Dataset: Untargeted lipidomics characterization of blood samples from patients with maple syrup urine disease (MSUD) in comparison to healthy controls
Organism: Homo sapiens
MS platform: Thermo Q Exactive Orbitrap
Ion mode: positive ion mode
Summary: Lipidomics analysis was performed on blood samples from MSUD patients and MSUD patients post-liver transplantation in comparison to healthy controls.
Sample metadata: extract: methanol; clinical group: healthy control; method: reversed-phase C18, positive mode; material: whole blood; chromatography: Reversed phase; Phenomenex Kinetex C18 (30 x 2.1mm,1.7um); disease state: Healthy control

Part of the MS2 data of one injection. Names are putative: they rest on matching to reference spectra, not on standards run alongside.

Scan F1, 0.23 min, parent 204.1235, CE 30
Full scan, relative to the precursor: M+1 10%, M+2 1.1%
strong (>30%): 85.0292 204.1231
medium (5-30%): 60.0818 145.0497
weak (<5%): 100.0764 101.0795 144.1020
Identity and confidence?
Ion formula C9H18NO4+; adduct and structure open. (p = 1.00).
Assigned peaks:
m/z 204.1231 precursor
m/z 145.0497 C6H9O4+ loss of C3H9N
m/z 144.1020 C7H14NO2+ loss of C2H4O2
m/z 85.0292 C4H5O2+ loss of C5H13NO2
m/z 60.0818 C3H10N+ loss of C6H8O4

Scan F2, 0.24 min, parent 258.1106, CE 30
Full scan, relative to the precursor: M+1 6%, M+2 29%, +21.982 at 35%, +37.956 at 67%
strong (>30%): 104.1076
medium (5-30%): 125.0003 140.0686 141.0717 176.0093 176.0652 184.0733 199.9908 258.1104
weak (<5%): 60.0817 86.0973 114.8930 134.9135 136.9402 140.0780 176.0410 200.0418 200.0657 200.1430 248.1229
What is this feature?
Ion formula C8H21NO6P+; adduct and structure open. (p = 1.00).
Assigned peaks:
m/z 258.1104 precursor
m/z 125.0003 C2H6O4P+ loss of C6H15NO2
m/z 104.1076 C5H14NO+ loss of C3H7O5P

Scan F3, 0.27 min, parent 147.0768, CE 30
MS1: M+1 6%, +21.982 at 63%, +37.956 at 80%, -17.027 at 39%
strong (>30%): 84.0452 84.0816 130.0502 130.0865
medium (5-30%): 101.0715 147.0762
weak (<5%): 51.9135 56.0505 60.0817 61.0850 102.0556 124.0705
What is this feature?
Putatively Glutamine (C5H10N2O3, [M+H]+): N=C(O)CCC(N)C(=O)O.
Assigned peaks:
m/z 147.0762 precursor
m/z 130.0502 C5H8NO3+ loss of NH3
m/z 102.0556 C4H8NO2+ loss of CH3NO
m/z 101.0715 C4H9N2O+ loss of CH2O2
m/z 84.0452 C4H6NO+ loss of CH5NO2
m/z 56.0505 C3H6N+ loss of C2H5NO3

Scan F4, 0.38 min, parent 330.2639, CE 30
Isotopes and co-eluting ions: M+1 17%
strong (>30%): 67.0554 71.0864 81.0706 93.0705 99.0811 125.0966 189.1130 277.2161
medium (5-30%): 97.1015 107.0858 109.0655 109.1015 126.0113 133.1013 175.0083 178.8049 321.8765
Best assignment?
Ion formula C18H36NO4+; adduct and structure open. (p = 0.97).
Assigned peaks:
m/z 189.1130 C9H17O4+ loss of C9H19N
m/z 133.1013 C10H13+ loss of C8H23NO4
m/z 125.0966 C8H13O+
m/z 109.1015 C8H13+
m/z 109.0655 C7H9O+
m/z 107.0858 C8H11+
m/z 99.0811 C6H11O+
m/z 97.1015 C7H13+
m/z 93.0705 C7H9+
m/z 81.0706 C6H9+
m/z 71.0864 C5H11+
m/z 67.0554 C5H7+

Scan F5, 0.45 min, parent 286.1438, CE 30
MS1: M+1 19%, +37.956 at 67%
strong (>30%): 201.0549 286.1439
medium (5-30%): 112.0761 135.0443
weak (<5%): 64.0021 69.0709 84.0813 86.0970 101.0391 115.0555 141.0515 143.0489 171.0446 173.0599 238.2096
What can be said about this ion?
Piperine, C17H19NO3, [M+H]+, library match (level 2). SMILES c1cc(C=CC=CC(=O)N2CCCCC2)cc2c1OCO2.
Assigned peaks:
m/z 286.1439 precursor
m/z 173.0599 C11H9O2+ from *C=CC=Cc1ccc2c(c1)OCO2
m/z 171.0446 C11H7O2+ loss of C6H13NO
m/z 135.0443 C8H7O2+ loss of C9H13NO
m/z 115.0555 C9H7+ loss of C8H13NO3
m/z 112.0761 C6H10NO+ from *C(=O)N1CCCCC1
m/z 86.0970 C5H12N+ from *N1CCCCC1
m/z 84.0813 C5H10N+ tetrahydropyridinium (piperidine type)

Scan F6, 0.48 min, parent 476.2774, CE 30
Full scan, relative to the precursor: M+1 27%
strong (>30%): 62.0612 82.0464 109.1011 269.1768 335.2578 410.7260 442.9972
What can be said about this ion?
lysophosphatidylethanolamine; LPE 18:3; C23H42NO7P; [M+H]+.
Assigned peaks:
m/z 269.1768 C15H25O4+
m/z 109.1011 C8H13+
m/z 62.0612 C2H8NO+

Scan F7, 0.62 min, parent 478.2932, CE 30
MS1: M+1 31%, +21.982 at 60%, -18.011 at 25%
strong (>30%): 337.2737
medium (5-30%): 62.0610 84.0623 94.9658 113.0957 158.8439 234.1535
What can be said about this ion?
Level 3: LPE 18:2 | C23H44NO7P | [M+H]+.
Assigned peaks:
m/z 62.0610 C2H8NO+

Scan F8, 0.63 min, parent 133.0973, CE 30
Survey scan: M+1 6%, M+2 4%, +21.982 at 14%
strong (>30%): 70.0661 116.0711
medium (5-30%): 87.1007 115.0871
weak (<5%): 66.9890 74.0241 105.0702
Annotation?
Ion formula C5H13N2O2+; adduct and structure open. (p = 1.00).
Assigned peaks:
m/z 116.0711 C5H10NO2+ loss of NH3
m/z 115.0871 C5H11N2O+ loss of H2O
m/z 74.0241 C2H4NO2+ loss of C3H9N
m/z 70.0661 C4H8N+ loss of CH5NO2
Structure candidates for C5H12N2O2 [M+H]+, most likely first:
7% Ornithine, NCCCC(N)C(=O)O
6% 2,4-diaminopentanoic acid, CC(N)CC(N)C(=O)O
87% not listed

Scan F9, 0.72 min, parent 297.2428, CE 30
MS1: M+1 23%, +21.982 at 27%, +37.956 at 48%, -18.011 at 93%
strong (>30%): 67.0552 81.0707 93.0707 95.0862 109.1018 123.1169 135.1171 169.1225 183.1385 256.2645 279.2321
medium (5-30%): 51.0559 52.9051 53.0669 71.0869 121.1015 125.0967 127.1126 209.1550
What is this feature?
Ion formula C18H33O3+; adduct and structure open. (p = 1.00).
Assigned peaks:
m/z 209.1550 C13H21O2+ loss of C5H12O
m/z 183.1385 C11H19O2+ loss of C7H14O
m/z 169.1225 C10H17O2+ loss of C8H16O
m/z 135.1171 C10H15+ loss of C8H18O3
m/z 127.1126 C8H15O+ loss of C10H18O2
m/z 125.0967 C8H13O+ loss of C10H20O2
m/z 123.1169 C9H15+ loss of C9H18O3
m/z 121.1015 C9H13+ loss of C9H20O3
m/z 109.1018 C8H13+ loss of C10H20O3
m/z 95.0862 C7H11+
m/z 93.0707 C7H9+
m/z 81.0707 C6H9+
m/z 71.0869 C5H11+
m/z 67.0552 C5H7+

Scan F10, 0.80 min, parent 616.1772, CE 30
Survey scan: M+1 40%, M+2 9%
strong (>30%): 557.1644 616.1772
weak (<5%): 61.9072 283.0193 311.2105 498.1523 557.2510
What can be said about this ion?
No confident match or formula.

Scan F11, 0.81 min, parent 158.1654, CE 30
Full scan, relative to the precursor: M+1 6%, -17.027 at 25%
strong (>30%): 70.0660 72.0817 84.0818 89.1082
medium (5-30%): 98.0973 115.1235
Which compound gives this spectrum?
Likely formula C8H19N3 ([M+H]+, ion C8H20N3+). (p = 0.96).
Assigned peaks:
m/z 115.1235 C6H15N2+ loss of C2H5N
m/z 98.0973 C6H12N+ loss of C2H8N2
m/z 89.1082 C4H13N2+ loss of C4H7N
m/z 84.0818 C5H10N+ loss of C3H10N2
m/z 72.0817 C4H10N+ loss of C4H10N2
m/z 70.0660 C4H8N+ loss of C4H12N2
Structure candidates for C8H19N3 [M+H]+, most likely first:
15% NCC=CCNCCCCN (in silico)
3% CNCCCNCC=CCN (in silico)
82% not listed

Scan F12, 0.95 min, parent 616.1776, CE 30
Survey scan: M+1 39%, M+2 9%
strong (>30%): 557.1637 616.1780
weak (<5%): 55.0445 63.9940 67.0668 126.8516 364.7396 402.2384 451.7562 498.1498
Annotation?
Unassigned.
